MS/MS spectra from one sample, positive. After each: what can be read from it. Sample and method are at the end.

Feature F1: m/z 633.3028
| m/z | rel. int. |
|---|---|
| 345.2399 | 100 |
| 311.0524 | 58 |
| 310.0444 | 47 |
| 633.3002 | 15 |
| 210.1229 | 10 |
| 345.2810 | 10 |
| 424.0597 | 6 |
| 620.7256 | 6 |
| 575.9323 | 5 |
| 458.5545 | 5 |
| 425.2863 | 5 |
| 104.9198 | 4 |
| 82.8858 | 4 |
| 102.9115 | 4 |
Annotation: Likely formula C35H46O9 ([M+Na]+, ion C35H46NaO9+). RT = 10.1 min.
Possible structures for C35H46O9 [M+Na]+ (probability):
- Asperphenalenone M, CC(=CCC1(O)C(=O)c2c(O)cc(C)c3c(O)c(C)c(O)c(c23)C1=O)CCC=C(C)CCC(O)C1(C)CCC(C(C)(C)O)O1 0.10
- Asperphenalenone E, CC(=CCCC(C)=CCC1(O)C(=O)c2c(O)cc(C)c3c(O)c(C)c(O)c(c23)C1=O)CCC=C(CO)CCC(O)C(C)(C)O 0.09
- not listed 0.81
Annotated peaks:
- 310.0444 = C15H11NaO6+•
- 311.0524 = C15H12NaO6+
- 345.2399 = C20H34NaO3+
- 633.3002 = C35H46NaO9+ precursor

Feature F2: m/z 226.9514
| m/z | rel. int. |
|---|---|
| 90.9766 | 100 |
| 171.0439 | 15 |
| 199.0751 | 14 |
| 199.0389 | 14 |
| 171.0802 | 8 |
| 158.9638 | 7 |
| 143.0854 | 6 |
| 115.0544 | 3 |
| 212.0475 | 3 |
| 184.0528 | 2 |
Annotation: Not annotated. RT = 10.1 min

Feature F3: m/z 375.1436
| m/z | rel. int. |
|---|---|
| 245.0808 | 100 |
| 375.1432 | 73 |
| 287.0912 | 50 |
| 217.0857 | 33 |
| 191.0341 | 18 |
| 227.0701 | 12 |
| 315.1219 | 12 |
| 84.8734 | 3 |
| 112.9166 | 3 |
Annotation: Likely formula C20H22O7 ([M+H]+, ion C20H23O7+). RT = 10.1 min.
Possible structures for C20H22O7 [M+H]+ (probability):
- CC(=O)OC(C)(C)C1Oc2cc3oc(=O)ccc3cc2C1OC(=O)C(C)C 0.23
- CC(=O)OC1c2cc3ccc(=O)oc3cc2OC1C(C)(C)OC(=O)C(C)C (in silico) 0.10
- CC(=O)OC(C)(C)C1Oc2ccc3ccc(=O)oc3c2C1OC(=O)C(C)C 0.04
- not listed 0.63
Annotated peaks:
- 191.0341 = C10H7O4+
- 217.0857 = C13H13O3+
- 227.0701 = C14H11O3+
- 245.0808 = C14H13O4+
- 287.0912 = C16H15O5+ (C4H8O2 lost)
- 315.1219 = C18H19O5+ (C2H4O2 lost)
- 375.1432 = C20H23O7+ precursor

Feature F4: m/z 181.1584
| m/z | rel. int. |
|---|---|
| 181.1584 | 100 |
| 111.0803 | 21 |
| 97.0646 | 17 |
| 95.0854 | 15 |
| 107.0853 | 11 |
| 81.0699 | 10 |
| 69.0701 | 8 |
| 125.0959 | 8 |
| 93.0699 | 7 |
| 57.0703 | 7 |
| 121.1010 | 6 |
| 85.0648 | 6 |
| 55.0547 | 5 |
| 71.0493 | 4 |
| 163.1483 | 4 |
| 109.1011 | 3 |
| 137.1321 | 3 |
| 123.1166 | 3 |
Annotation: Ion formula C12H21O+; adduct and structure open. RT = 10.6 min.
Annotated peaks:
- 55.0547 = C4H7+
- 57.0703 = C4H9+
- 69.0701 = C5H9+
- 71.0493 = C4H7O+
- 81.0699 = C6H9+
- 85.0648 = C5H9O+ (C7H12 lost)
- 93.0699 = C7H9+ (C5H12O lost)
- 95.0854 = C7H11+ (C5H10O lost)
- 97.0646 = C6H9O+ (C6H12 lost)
- 107.0853 = C8H11+ (C4H10O lost)
- 109.1011 = C8H13+ (C4H8O lost)
- 111.0803 = C7H11O+ (C5H10 lost)
- 121.1010 = C9H13+ (C3H8O lost)
- 123.1166 = C9H15+ (C3H6O lost)
- 125.0959 = C8H13O+ (C4H8 lost)
- 137.1321 = C10H17+ (C2H4O lost)
- 163.1483 = C12H19+ (H2O lost)
- 181.1584 = C12H21O+ precursor

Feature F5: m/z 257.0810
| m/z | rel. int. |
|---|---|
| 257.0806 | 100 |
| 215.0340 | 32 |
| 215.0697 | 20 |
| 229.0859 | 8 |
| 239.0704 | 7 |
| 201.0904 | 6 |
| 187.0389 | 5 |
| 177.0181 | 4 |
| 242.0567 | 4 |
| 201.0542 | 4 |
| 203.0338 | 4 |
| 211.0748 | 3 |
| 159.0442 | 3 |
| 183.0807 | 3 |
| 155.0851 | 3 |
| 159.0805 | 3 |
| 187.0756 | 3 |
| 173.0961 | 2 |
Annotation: Ion formula C15H13O4+; adduct and structure open. RT = 11.0 min.
Annotated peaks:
- 155.0851 = C12H11+
- 159.0442 = C10H7O2+ (C5H6O2 lost)
- 159.0805 = C11H11O+ (C4H2O3 lost)
- 173.0961 = C12H13O+ (C3O3 lost)
- 177.0181 = C9H5O4+ (C6H8 lost)
- 183.0807 = C13H11O+ (C2H2O3 lost)
- 187.0389 = C11H7O3+ (C4H6O lost)
- 187.0756 = C12H11O2+ (C3H2O2 lost)
- 201.0542 = C12H9O3+ (C3H4O lost)
- 201.0904 = C13H13O2+ (C2O2 lost)
- 203.0338 = C11H7O4+ (C4H6 lost)
- 211.0748 = C14H11O2+ (CH2O2 lost)
- 215.0340 = C12H7O4+ (C3H6 lost)
- 215.0697 = C13H11O3+ (C2H2O lost)
- 229.0859 = C14H13O3+ (CO lost)
- 239.0704 = C15H11O3+ (H2O lost)
- 242.0567 = C14H10O4+•
- 257.0806 = C15H13O4+ precursor

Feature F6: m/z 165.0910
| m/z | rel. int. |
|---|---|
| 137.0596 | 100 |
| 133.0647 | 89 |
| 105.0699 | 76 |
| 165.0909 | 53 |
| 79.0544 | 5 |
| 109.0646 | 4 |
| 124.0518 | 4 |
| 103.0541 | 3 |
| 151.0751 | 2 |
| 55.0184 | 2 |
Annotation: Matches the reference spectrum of Isoeugenol. Formula C10H12O2, ion [M+H]+, structure CC=Cc1ccc(O)c(OC)c1. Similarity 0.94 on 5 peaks. RT = 11.0 min.
Annotated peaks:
- 105.0699 = C8H9+ (C2H4O2 lost)
- 109.0646 = C7H9O+ (C3H4O lost)
- 133.0647 = C9H9O+ (CH4O lost)
- 137.0596 = C8H9O2+ (C2H4 lost)
- 165.0909 = C10H13O2+ precursor

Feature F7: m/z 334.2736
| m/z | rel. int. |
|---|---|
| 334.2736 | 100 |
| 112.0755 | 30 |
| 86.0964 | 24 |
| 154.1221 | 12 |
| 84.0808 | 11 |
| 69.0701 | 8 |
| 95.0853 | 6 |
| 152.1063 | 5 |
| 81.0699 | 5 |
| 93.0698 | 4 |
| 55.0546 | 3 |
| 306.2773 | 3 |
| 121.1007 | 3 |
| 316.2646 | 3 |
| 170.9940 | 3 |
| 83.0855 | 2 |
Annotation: Ion formula C21H36NO2+; adduct and structure open. RT = 11.4 min.
Annotated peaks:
- 55.0546 = C4H7+
- 69.0701 = C5H9+
- 81.0699 = C6H9+
- 83.0855 = C6H11+
- 84.0808 = C5H10N+
- 86.0964 = C5H12N+
- 93.0698 = C7H9+
- 95.0853 = C7H11+
- 112.0755 = C6H10NO+
- 121.1007 = C9H13+
- 152.1063 = C9H14NO+
- 154.1221 = C9H16NO+
- 334.2736 = C21H36NO2+ precursor

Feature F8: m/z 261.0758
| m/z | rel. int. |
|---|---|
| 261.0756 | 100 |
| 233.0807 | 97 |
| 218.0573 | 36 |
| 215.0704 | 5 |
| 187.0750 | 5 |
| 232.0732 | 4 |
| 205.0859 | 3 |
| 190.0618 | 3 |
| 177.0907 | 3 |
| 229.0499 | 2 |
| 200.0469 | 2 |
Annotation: Ion formula C14H13O5+; adduct and structure open. RT = 11.7 min.
Annotated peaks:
- 187.0750 = C12H11O2+ (C2H2O3 lost)
- 215.0704 = C13H11O3+ (CH2O2 lost)
- 218.0573 = C12H10O4+•
- 233.0807 = C13H13O4+ (CO lost)
- 261.0756 = C14H13O5+ precursor

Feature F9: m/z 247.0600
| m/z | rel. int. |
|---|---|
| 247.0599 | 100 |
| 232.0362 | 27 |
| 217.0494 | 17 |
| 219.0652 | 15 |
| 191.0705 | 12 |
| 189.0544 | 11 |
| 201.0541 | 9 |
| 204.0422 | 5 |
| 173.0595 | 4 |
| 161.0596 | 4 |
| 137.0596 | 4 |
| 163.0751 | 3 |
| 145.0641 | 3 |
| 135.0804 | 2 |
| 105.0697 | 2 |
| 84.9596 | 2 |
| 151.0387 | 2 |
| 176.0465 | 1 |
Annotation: Level 3: related to the [M+H-H2O]+ ion of Coniferyl aldehyde, COc1cc(C=CC=O)ccc1O, with +C3H2O3 (+86.0004 Da). (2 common, 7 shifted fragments) Ion formula C13H11O5+. The formula is firmer than the structure. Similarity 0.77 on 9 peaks. RT = 11.7 min.
Annotated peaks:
- 161.0596 = C10H9O2+ (C3H2O3 lost)
- 189.0544 = C11H9O3+ (C2H2O2 lost)
- 191.0705 = C11H11O3+ (C2O2 lost)
- 201.0541 = C12H9O3+ (CH2O2 lost)
- 204.0422 = C11H8O4+•
- 217.0494 = C12H9O4+ (CH2O lost)
- 219.0652 = C12H11O4+ (CO lost)
- 232.0362 = C12H8O5+•
- 247.0599 = C13H11O5+ precursor

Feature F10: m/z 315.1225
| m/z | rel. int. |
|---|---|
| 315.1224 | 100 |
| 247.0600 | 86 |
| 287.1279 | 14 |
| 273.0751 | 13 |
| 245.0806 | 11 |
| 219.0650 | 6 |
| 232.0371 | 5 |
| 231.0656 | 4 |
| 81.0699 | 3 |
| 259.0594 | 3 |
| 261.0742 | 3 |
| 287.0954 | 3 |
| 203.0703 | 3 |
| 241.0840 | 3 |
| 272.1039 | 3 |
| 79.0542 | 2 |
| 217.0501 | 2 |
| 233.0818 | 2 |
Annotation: Ion formula C18H19O5+; adduct and structure open. RT = 11.8 min.
Annotated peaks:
- 219.0650 = C12H11O4+ (C6H8O lost)
- 231.0656 = C13H11O4+ (C5H8O lost)
- 245.0806 = C14H13O4+ (C4H6O lost)
- 247.0600 = C13H11O5+ (C5H8 lost)
- 273.0751 = C15H13O5+ (C3H6 lost)
- 287.1279 = C17H19O4+ (CO lost)
- 315.1224 = C18H19O5+ precursor

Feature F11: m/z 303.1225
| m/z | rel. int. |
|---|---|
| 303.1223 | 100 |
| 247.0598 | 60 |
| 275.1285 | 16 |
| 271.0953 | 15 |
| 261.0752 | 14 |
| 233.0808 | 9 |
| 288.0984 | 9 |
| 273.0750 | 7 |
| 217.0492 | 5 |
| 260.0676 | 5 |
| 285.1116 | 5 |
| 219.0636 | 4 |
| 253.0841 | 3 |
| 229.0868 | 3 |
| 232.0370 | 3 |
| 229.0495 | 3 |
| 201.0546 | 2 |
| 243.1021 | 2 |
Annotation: Ion formula C17H19O5+; adduct and structure open. RT = 11.8 min.
Annotated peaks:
- 201.0546 = C12H9O3+
- 217.0492 = C12H9O4+ (C5H10O lost)
- 229.0495 = C13H9O4+ (C4H10O lost)
- 229.0868 = C14H13O3+ (C3H6O2 lost)
- 233.0808 = C13H13O4+ (C4H6O lost)
- 247.0598 = C13H11O5+ (C4H8 lost)
- 261.0752 = C14H13O5+ (C3H6 lost)
- 271.0953 = C16H15O4+ (CH4O lost)
- 273.0750 = C15H13O5+ (C2H6 lost)
- 275.1285 = C16H19O4+ (CO lost)
- 285.1116 = C17H17O4+ (H2O lost)
- 288.0984 = C16H16O5+•
- 303.1223 = C17H19O5+ precursor

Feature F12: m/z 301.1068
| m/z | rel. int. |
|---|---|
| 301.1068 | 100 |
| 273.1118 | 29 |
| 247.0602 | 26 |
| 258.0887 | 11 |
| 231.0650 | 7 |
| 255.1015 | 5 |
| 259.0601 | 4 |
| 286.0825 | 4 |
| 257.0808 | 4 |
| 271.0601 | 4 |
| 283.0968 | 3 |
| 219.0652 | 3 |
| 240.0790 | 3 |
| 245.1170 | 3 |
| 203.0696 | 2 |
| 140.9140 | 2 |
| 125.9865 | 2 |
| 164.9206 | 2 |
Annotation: Ion formula C17H17O5+; adduct and structure open. RT = 11.8 min.
Annotated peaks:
- 203.0696 = C12H11O3+ (C5H6O2 lost)
- 219.0652 = C12H11O4+ (C5H6O lost)
- 231.0650 = C13H11O4+ (C4H6O lost)
- 245.1170 = C15H17O3+ (C2O2 lost)
- 247.0602 = C13H11O5+ (C4H6 lost)
- 255.1015 = C16H15O3+ (CH2O2 lost)
- 257.0808 = C15H13O4+ (C2H4O lost)
- 258.0887 = C15H14O4+•
- 259.0601 = C14H11O5+ (C3H6 lost)
- 271.0601 = C15H11O5+ (C2H6 lost)
- 273.1118 = C16H17O4+ (CO lost)
- 283.0968 = C17H15O4+ (H2O lost)
- 286.0825 = C16H14O5+•
- 301.1068 = C17H17O5+ precursor

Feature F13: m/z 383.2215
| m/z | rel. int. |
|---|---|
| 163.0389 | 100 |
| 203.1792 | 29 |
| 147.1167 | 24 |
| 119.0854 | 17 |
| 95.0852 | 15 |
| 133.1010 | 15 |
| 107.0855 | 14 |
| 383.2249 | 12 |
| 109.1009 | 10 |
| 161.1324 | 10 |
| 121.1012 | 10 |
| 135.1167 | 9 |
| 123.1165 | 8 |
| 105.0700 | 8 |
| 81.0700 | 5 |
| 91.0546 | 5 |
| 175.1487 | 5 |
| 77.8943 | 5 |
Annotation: 7-[(6-hydroxy-5,5,8a-trimethyl-2-methylidene-3,4,4a,6,7,8-hexahydro-1H-naphthalen-1-yl)methoxy]chromen-2-one, C24H30O4, [M+H]+, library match (level 2). SMILES C=C1CCC2C(C)(C)C(O)CCC2(C)C1COc1ccc2ccc(=O)oc2c1. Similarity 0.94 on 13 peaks. RT = 11.8 min.
Annotated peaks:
- 81.0700 = C6H9+
- 95.0852 = C7H11+
- 107.0855 = C8H11+
- 109.1009 = C8H13+
- 119.0854 = C9H11+
- 121.1012 = C9H13+
- 123.1165 = C9H15+
- 133.1010 = C10H13+
- 135.1167 = C10H15+
- 147.1167 = C11H15+
- 161.1324 = C12H17+
- 163.0389 = C9H7O3+
- 203.1792 = C15H23+
- 383.2249 = C24H31O4+ precursor

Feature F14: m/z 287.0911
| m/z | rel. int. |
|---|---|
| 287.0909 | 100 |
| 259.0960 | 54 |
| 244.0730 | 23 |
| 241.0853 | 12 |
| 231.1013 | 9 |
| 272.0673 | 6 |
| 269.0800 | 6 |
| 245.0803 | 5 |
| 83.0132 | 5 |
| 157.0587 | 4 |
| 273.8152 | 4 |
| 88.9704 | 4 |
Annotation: Ion formula C16H15O5+; adduct and structure open. RT = 11.8 min.
Annotated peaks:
- 83.0132 = C4H3O2+
- 231.1013 = C14H15O3+ (C2O2 lost)
- 241.0853 = C15H13O3+ (CH2O2 lost)
- 244.0730 = C14H12O4+•
- 245.0803 = C14H13O4+ (C2H2O lost)
- 259.0960 = C15H15O4+ (CO lost)
- 269.0800 = C16H13O4+ (H2O lost)
- 272.0673 = C15H12O5+•
- 287.0909 = C16H15O5+ precursor

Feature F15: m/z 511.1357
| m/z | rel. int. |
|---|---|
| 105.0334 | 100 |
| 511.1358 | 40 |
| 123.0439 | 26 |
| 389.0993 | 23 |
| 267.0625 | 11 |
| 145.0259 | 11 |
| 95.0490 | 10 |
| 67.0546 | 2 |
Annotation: Likely formula C28H24O8 ([M+Na]+, ion C28H24NaO8+). RT = 12.0 min.
Possible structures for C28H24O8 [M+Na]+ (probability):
- O=C(OCC1=CC(OC(=O)c2ccccc2)C(O)C(OC(=O)c2ccccc2)C1O)c1ccccc1 0.23
- O=C(OCC1=CC(O)C(O)C(OC(=O)c2ccccc2)C1OC(=O)c1ccccc1)c1ccccc1 0.12
- O=C(OCC1=CC(OC(=O)c2ccccc2)C(OC(=O)c2ccccc2)C(O)C1O)c1ccccc1 0.09
- O=C(OCC(OC(=O)c1ccccc1)C1C(=O)CC(O)C1OC(=O)c1ccccc1)c1ccccc1 0.03
- not listed 0.53
Annotated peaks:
- 95.0490 = C6H7O+
- 105.0334 = C7H5O+
- 123.0439 = C7H7O2+
- 145.0259 = C7H6NaO2+
- 267.0625 = C14H12NaO4+
- 389.0993 = C21H18NaO6+
- 511.1358 = C28H24NaO8+ precursor

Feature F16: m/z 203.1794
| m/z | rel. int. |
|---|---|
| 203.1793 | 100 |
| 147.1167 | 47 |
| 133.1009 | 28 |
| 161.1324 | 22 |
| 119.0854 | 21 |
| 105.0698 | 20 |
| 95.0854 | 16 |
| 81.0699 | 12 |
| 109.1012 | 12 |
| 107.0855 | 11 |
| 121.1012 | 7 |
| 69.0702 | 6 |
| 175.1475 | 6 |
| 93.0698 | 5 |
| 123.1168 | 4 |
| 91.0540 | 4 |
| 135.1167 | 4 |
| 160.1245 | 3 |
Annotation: Ion formula C15H23+; adduct and structure open. RT = 12.0 min.
Annotated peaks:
- 69.0702 = C5H9+
- 81.0699 = C6H9+
- 91.0540 = C7H7+
- 93.0698 = C7H9+
- 95.0854 = C7H11+
- 105.0698 = C8H9+ (C7H14 lost)
- 107.0855 = C8H11+ (C7H12 lost)
- 109.1012 = C8H13+ (C7H10 lost)
- 119.0854 = C9H11+ (C6H12 lost)
- 121.1012 = C9H13+ (C6H10 lost)
- 123.1168 = C9H15+ (C6H8 lost)
- 133.1009 = C10H13+ (C5H10 lost)
- 135.1167 = C10H15+ (C5H8 lost)
- 147.1167 = C11H15+ (C4H8 lost)
- 161.1324 = C12H17+ (C3H6 lost)
- 175.1475 = C13H19+ (C2H4 lost)
- 203.1793 = C15H23+ precursor

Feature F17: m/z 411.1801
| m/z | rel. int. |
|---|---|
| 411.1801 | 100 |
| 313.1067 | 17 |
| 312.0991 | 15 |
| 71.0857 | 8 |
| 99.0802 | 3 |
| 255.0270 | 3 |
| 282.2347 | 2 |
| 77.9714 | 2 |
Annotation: Formula only (level 4): ion C24H27O6+; adduct uncertain. RT = 12.1 min.
Annotated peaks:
- 71.0857 = C5H11+
- 99.0802 = C6H11O+
- 312.0991 = C18H16O5+•
- 313.1067 = C18H17O5+ (C6H10O lost)
- 411.1801 = C24H27O6+ precursor

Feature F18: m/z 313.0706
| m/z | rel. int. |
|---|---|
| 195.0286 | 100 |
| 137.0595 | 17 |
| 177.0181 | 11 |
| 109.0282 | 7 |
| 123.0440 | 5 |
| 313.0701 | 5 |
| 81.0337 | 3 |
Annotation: Ion formula C17H13O6+; adduct and structure open. RT = 12.2 min.
Annotated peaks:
- 109.0282 = C6H5O2+
- 123.0440 = C7H7O2+
- 177.0181 = C9H5O4+
- 195.0286 = C9H7O5+
- 313.0701 = C17H13O6+ precursor

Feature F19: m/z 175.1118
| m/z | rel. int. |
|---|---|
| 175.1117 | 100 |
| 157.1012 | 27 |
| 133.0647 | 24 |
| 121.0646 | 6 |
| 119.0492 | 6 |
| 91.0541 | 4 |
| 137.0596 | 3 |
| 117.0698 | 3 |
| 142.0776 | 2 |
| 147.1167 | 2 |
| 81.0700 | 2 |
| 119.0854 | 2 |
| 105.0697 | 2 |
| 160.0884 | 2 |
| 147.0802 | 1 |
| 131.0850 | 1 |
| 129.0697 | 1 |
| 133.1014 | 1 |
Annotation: Ion formula C12H15O+; adduct and structure open. RT = 12.3 min.
Annotated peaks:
- 81.0700 = C6H9+ (C6H6O lost)
- 91.0541 = C7H7+ (C5H8O lost)
- 105.0697 = C8H9+ (C4H6O lost)
- 117.0698 = C9H9+ (C3H6O lost)
- 119.0492 = C8H7O+ (C4H8 lost)
- 119.0854 = C9H11+ (C3H4O lost)
- 121.0646 = C8H9O+ (C4H6 lost)
- 133.0647 = C9H9O+ (C3H6 lost)
- 147.1167 = C11H15+ (CO lost)
- 157.1012 = C12H13+ (H2O lost)
- 175.1117 = C12H15O+ precursor

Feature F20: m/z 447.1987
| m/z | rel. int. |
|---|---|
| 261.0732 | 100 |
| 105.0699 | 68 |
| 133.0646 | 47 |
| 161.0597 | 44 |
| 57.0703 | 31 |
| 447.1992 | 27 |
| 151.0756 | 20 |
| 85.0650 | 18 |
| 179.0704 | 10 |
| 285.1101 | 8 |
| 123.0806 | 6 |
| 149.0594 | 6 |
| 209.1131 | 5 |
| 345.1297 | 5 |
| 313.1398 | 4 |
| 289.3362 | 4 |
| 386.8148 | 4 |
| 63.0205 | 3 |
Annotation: C22H32O8, seen as [M+Na]+. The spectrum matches Didrovaltrate, C1(OC(C)=O)CC2C(COC(=O)CC(C)C)=COC(OC(=O)CC(C)C)C2C12CO2 (MSI level 2). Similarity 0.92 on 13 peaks. RT = 12.5 min.
Annotated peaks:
- 57.0703 = C4H9+
- 85.0650 = C5H9O+
- 105.0699 = C8H9+
- 123.0806 = C8H11O+
- 133.0646 = C9H9O+
- 149.0594 = C9H9O2+
- 151.0756 = C9H11O2+
- 161.0597 = C10H9O2+
- 179.0704 = C10H11O3+
- 261.0732 = C12H14NaO5+
- 285.1101 = C15H18NaO4+
- 345.1297 = C17H22NaO6+
- 447.1992 = C22H32NaO8+ precursor

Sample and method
Mass spectrometer: Q Exactive
Material: NIH natural products library pooled plates 8, 10, 18, 20, 28
Run type: standard
Dataset: IIN - Benchmarking dataset - NIH Natural Products - Dilutions and in-source fragmentation experiments
Tags: Benchmarking
Repository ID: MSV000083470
